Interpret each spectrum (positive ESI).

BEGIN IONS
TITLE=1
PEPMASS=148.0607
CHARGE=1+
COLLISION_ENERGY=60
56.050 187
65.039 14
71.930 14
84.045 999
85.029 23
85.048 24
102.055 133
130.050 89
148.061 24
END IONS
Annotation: glutamic acid, C5H9NO4, [M+H]+, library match (level 2). SMILES NC(CCC(=O)O)C(=O)O. Compound class: Organic acids and derivatives / Carboxylic acids and derivatives. It comes off at 1.3 min.
Fragment ions: 148.061 precursor | 130.050 C5H8NO3+ loss of H2O | 102.055 C4H8NO2+ loss of CH2O2 | 85.029 C4H5O2+ loss of CH5NO2 | 84.045 C4H6NO+ loss of CH2O2 + H2O | 56.050 C3H6N+ loss of C2H4O4

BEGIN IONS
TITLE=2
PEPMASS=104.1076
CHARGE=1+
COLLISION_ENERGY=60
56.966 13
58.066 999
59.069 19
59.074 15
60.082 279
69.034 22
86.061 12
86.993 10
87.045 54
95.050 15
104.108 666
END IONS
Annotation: Composition C5H14NO+; not identified further. Class: Organonitrogen compounds. It comes off at 1.4 min.
Fragment ions: 104.108 precursor | 60.082 C3H10N+ loss of C2H4O | 58.066 C3H8N+ loss of C2H6O

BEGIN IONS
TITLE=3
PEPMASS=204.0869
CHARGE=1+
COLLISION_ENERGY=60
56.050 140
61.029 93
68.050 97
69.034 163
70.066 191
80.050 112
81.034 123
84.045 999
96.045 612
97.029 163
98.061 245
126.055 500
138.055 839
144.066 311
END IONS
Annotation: Composition C8H14NO5+; not identified further. It comes off at 1.5 min.
Fragment ions: 144.066 C6H10NO3+ loss of C2H4O2 | 138.055 C7H8NO2+ loss of CH6O3 | 126.055 C6H8NO2+ loss of C2H6O3 | 98.061 C5H8NO+ loss of C3H6O4 | 97.029 C5H5O2+ loss of C3H9NO3 | 96.045 C5H6NO+ loss of C3H8O4 | 84.045 C4H6NO+ loss of C4H8O4 | 81.034 C5H5O+ loss of C3H9NO4 | 80.050 C5H6N+ loss of C3H8O5 | 70.066 C4H8N+ loss of C4H6O5 | 69.034 C4H5O+ loss of C4H9NO4 | 68.050 C4H6N+ loss of C4H8O5 | 61.029 C2H5O2+ loss of C6H9NO3 | 56.050 C3H6N+ loss of C5H8O5

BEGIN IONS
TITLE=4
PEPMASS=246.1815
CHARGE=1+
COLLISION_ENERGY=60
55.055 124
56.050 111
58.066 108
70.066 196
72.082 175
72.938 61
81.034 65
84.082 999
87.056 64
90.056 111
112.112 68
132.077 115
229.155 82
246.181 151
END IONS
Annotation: C11H24N3O3+; most likely C11H23N3O3 as [M+H]+. No structure assigned. It comes off at 1.6 min.
Fragment ions: 246.181 precursor | 229.155 C11H21N2O3+ loss of NH3 | 132.077 C4H10N3O2+ loss of C7H14O | 112.112 C7H14N+ loss of C4H10N2O3 | 90.056 C3H8NO2+ loss of C8H16N2O | 87.056 C3H7N2O+ loss of C8H17NO2 | 84.082 C5H10N+ loss of C6H14N2O3 | 81.034 C5H5O+ loss of C6H19N3O2 | 72.082 C4H10N+ loss of C7H14N2O3 | 70.066 C4H8N+ loss of C7H16N2O3 | 58.066 C3H8N+ loss of C8H16N2O3 | 56.050 C3H6N+ loss of C8H18N2O3 | 55.055 C4H7+ loss of C7H17N3O3
Candidates for C11H23N3O3 [M+H]+, with the chance of each: 0.37 N8-succinylspermidine, NCCCNCCCCNC(=O)CCC(=O)O | 0.63 not listed

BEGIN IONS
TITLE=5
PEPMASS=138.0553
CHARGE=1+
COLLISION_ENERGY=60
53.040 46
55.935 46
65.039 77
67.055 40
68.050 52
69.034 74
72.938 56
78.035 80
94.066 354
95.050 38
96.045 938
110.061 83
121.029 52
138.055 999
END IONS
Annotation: Composition C7H8NO2+; not identified further. Class: Pyridines and derivatives. It comes off at 1.6 min.
Fragment ions: 138.055 precursor | 121.029 C7H5O2+ loss of NH3 | 110.061 C6H8NO+ loss of CO | 96.045 C5H6NO+ loss of C2H2O | 95.050 C6H7O+ loss of HNCO | 94.066 C6H8N+ loss of CO2 | 78.035 C5H4N+ loss of C2H4O2 | 69.034 C4H5O+ loss of C3H3NO | 68.050 C4H6N+ loss of C3H2O2 | 67.055 C5H7+ loss of C2HNO2 | 65.039 C5H5+ loss of C2H3NO2 | 53.040 C4H5+ loss of C3H3NO2

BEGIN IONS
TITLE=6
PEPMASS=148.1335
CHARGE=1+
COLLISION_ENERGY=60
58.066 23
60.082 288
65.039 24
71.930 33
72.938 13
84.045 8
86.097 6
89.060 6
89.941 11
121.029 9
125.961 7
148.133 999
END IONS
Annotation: Composition C7H18NO2+; not identified further. It comes off at 1.7 min.
Fragment ions: 148.133 precursor | 65.039 C5H5+ loss of C2H13NO2 | 60.082 C3H10N+ loss of C4H8O2 | 58.066 C3H8N+ loss of C4H10O2
Candidates for C7H18NO2 [M]+, with the chance of each: 0.15 2,4-dihydroxybutyl(trimethyl)azanium, C[N+](C)(C)CC(O)CCO | 0.11 2-(2-hydroxyethoxy)ethyl-trimethylazanium, C[N+](C)(C)CCOCCO | 0.09 CC(O)C(O)C[N+](C)(C)C (in silico) | 0.05 1,3-dihydroxybutan-2-yl(trimethyl)azanium, CC(O)C(CO)[N+](C)(C)C | 0.60 not listed

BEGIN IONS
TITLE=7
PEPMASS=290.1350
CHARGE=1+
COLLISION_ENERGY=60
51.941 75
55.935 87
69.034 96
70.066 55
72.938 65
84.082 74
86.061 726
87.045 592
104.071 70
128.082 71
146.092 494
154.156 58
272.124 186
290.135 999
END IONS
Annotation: Composition C11H20N3O6+; not identified further. It comes off at 1.7 min.
Fragment ions: 290.135 precursor | 146.092 C5H12N3O2+ loss of C6H8O4 | 128.082 C5H10N3O+ loss of C6H10O5 | 104.071 C4H10NO2+ loss of C7H10N2O4 | 87.045 C4H7O2+ | 86.061 C4H8NO+ | 84.082 C5H10N+ | 70.066 C4H8N+ | 69.034 C4H5O+

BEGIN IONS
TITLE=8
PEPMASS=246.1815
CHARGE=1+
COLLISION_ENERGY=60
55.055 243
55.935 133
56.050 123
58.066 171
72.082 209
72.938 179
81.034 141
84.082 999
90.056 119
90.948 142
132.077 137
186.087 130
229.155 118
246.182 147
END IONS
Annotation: C11H24N3O3+; most likely C11H23N3O3 as [M+H]+. No structure assigned. It comes off at 1.8 min.
Fragment ions: 246.182 precursor | 229.155 C11H21N2O3+ loss of NH3 | 132.077 C4H10N3O2+ loss of C7H14O | 90.056 C3H8NO2+ loss of C8H16N2O | 84.082 C5H10N+ loss of C6H14N2O3 | 81.034 C5H5O+ loss of C6H19N3O2 | 72.082 C4H10N+ loss of C7H14N2O3 | 58.066 C3H8N+ loss of C8H16N2O3 | 56.050 C3H6N+ loss of C8H18N2O3 | 55.055 C4H7+ loss of C7H17N3O3
Candidates for C11H23N3O3 [M+H]+, with the chance of each: 0.48 N8-succinylspermidine, NCCCNCCCCNC(=O)CCC(=O)O | 0.52 not listed

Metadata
Mass spectrometer: Thermo Q Exactive Orbitrap
Run type: pooled QC
Sample metadata: material: Feces; duration: 2 weeks; chromatography: Reversed phase; ACQUITY UPLC HSS T3 (100 x 2.1mm, 1.8um)
Project: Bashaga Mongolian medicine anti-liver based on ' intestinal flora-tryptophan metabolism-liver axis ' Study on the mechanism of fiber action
